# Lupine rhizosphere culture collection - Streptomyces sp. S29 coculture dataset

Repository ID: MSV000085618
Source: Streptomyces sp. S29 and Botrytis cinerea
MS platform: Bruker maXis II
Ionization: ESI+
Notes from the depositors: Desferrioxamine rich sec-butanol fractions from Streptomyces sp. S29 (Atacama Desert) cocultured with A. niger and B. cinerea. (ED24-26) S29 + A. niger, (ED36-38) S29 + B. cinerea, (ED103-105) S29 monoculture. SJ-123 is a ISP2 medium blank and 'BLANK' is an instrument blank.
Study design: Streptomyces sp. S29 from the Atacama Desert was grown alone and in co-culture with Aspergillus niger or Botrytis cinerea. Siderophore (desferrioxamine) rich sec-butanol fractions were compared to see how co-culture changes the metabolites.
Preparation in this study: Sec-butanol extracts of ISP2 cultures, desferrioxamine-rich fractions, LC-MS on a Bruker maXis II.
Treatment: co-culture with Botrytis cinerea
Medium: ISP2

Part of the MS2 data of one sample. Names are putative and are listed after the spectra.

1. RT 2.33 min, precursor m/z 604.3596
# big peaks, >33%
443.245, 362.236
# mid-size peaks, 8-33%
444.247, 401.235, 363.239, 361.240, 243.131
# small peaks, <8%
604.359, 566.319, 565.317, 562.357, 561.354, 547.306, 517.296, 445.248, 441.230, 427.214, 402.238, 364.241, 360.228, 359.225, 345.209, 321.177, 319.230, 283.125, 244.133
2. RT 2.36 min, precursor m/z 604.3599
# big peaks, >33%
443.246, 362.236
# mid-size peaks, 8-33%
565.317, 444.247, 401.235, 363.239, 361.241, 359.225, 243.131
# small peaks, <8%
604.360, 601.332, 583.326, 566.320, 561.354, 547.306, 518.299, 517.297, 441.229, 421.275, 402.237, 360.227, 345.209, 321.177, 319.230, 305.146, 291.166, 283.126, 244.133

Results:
1 (604.3596): Tentative composition C27H50N5O10+. Estimated probability 0.61.
Annotated peaks: 604.359 C27H50N5O10+ precursor | 362.236 C24H30N2O+• | 243.131 C6H19N4O6+
2 (604.3599): Tentative composition C27H50N5O10+. Estimated probability 0.61.
Annotated peaks: 604.360 C27H50N5O10+ precursor | 362.236 C24H30N2O+• | 243.131 C6H19N4O6+
